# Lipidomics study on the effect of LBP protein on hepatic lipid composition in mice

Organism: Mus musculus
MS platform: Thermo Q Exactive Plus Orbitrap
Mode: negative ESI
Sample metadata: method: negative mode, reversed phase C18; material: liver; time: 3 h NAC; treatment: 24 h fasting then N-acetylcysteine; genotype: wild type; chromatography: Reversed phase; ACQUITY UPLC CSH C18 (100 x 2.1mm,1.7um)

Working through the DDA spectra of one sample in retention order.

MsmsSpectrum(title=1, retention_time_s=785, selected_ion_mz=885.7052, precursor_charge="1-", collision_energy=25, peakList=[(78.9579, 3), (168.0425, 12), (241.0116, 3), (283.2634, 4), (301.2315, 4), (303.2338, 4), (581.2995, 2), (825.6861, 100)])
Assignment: sphingomyelin; SM 44:2;O2; C49H97N2O6P; [M+HCOO]-.

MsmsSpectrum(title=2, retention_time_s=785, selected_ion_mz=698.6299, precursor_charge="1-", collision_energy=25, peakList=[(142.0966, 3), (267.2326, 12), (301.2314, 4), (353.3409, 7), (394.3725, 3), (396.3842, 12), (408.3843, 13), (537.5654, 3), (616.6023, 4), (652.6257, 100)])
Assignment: Fragment formulas: 652.6257 C41H82NO4-, 616.6023 C41H78NO2-, 408.3843 C26H50NO2-, 396.3842 C25H50NO2-, 267.2326 C17H31O2-. Composition C42H84NO6-; not identified further. Estimated probability 1.00.

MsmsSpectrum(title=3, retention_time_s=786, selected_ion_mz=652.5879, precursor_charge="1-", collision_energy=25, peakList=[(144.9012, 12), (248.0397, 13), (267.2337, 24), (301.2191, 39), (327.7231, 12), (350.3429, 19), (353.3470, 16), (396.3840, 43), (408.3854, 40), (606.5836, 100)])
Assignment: Composition C40H78NO5-; not identified further. Likely class: Sphingolipids. Estimated probability 1.00.

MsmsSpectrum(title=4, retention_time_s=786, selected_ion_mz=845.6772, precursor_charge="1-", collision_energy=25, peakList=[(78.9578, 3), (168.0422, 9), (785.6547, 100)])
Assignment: Main product ions: 785.6547 C45H90N2O6P-, 168.0422 C4H11NO4P-. sphingomyelin; SM 41:1;O2; C46H93N2O6P; [M+HCOO]-. Sum composition; the individual chains are not resolved.

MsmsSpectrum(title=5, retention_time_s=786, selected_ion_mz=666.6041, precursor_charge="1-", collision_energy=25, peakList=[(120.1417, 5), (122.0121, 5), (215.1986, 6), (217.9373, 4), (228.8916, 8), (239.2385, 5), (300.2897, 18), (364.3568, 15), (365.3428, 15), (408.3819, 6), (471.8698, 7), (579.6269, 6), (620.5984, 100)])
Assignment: Composition C41H80NO5-; not identified further. Estimated probability 0.96.

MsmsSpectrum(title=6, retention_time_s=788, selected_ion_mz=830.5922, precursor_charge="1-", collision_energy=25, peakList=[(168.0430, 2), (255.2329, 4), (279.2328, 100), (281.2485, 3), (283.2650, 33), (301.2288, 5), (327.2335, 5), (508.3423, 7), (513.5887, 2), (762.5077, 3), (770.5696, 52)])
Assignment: Head-group and chain ions give phosphatidylcholine: PC 18:0_18:2, C44H84NO8P, [M+HCOO]-.

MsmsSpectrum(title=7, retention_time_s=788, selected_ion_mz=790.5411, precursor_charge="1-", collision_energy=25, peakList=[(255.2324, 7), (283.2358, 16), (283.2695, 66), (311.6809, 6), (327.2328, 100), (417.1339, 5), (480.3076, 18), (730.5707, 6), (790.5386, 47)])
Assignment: Ion C45H77NO8P-, likely [M-H]- of C45H78NO8P; structure open. Estimated probability 0.98.

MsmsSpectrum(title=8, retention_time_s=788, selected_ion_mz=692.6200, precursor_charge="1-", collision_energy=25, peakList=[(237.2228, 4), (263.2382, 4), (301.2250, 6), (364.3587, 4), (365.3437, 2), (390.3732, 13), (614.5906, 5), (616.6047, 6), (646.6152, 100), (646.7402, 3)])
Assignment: Composition C43H82NO5-; not identified further. Likely class: Sphingolipids. Estimated probability 1.00.

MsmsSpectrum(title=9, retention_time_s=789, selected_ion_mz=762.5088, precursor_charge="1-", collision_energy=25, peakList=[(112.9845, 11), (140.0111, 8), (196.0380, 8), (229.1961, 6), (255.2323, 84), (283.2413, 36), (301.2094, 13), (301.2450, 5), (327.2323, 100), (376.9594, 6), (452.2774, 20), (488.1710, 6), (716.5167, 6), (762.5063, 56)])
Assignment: Assigned ions: 452.2774 C21H43NO7P-, 327.2323 C22H31O2-, 255.2323 C16H31O2-. Fragments are those of a phosphatidylethanolamine. Mass fits PE 16:0_22:6, C43H74NO8P, as [M-H]-.

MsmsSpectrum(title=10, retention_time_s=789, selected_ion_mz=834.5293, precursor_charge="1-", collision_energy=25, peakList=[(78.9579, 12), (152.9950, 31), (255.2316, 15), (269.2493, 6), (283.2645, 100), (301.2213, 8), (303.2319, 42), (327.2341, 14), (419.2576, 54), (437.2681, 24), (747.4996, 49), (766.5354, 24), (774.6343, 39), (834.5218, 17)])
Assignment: Fragment formulas: 303.2319 C20H31O2-, 283.2645 C18H35O2-, 269.2493 C17H33O2-, 152.9950 C3H6O5P-. [M-H]- of PS 18:0_22:6, C46H78NO10P (rule-based lipid annotation).

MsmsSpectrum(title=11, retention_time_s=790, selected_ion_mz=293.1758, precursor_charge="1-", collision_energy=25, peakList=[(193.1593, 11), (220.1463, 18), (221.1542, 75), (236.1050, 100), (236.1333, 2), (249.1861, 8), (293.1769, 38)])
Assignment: Fragment formulas: 249.1861 C16H25O2-, 221.1542 C14H21O2-, 193.1593 C13H21O-. Composition C17H25O4-; not identified further. Estimated probability 1.00.

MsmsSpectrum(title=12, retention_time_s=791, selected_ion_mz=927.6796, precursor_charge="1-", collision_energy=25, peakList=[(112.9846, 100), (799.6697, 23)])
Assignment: Composition C49H97N2NaO10P-; not identified further. This ion alone may not settle the call. Estimated probability 0.97.

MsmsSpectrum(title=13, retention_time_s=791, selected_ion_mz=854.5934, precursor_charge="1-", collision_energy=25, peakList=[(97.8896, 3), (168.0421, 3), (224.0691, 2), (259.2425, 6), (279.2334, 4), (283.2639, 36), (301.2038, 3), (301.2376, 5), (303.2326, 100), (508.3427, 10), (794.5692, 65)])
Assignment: Fragments are those of a phosphatidylcholine. Mass fits PC 18:0_20:4, C46H84NO8P, as [M+HCOO]-.

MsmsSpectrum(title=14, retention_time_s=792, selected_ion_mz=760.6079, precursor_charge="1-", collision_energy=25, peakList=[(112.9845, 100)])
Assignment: Lipid Cer 42:2;O2 (C42H81NO3, [M+CF3COO]-); chains and positions are not fixed. This ion alone may not settle the call. Estimated probability 0.91.

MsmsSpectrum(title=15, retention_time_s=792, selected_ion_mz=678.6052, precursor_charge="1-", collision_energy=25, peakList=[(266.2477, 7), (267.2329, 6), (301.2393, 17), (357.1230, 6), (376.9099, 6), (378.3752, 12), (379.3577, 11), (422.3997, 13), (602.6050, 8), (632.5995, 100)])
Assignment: Composition C42H80NO5-; not identified further. Estimated probability 0.97.

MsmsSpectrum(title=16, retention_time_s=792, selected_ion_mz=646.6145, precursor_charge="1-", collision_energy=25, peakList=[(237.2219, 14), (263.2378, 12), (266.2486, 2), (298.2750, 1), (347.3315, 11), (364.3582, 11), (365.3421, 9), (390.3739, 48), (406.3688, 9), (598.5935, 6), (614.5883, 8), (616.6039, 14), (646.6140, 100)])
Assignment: Composition C42H80NO3-; not identified further. Likely class: Sphingolipids. Estimated probability 1.00.

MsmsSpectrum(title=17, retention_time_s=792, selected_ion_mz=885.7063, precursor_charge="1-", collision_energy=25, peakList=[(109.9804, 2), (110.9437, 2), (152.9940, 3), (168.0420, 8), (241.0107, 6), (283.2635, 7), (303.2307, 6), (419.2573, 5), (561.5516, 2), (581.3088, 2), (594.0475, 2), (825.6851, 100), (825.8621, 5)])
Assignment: [M+HCOO]- of SM 44:2;O2, C49H97N2O6P (rule-based lipid annotation).

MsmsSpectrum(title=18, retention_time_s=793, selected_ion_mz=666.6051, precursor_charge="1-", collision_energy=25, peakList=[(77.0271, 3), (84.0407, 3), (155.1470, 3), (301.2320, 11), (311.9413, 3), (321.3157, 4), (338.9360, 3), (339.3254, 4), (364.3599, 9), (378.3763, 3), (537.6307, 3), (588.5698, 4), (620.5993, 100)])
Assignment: Composition C41H80NO5-; not identified further. Likely class: Sphingolipids. Estimated probability 1.00.

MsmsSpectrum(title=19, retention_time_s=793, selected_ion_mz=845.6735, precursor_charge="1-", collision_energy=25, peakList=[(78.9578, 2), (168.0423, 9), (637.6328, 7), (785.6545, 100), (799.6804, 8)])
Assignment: Fragments: 785.6545 C45H90N2O6P-, 168.0423 C4H11NO4P-. Lipid: SM 41:1;O2 (C46H93N2O6P, [M+HCOO]-).

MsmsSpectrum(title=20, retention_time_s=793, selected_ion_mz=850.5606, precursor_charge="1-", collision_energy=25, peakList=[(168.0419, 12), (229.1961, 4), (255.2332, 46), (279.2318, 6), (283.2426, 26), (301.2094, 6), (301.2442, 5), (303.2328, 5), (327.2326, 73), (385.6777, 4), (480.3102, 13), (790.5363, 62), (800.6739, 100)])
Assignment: phosphatidylcholine; PC 16:0_22:6; C46H80NO8P; [M+HCOO]-. Chain lengths come from the fragments; sn-positions and double-bond positions are open.
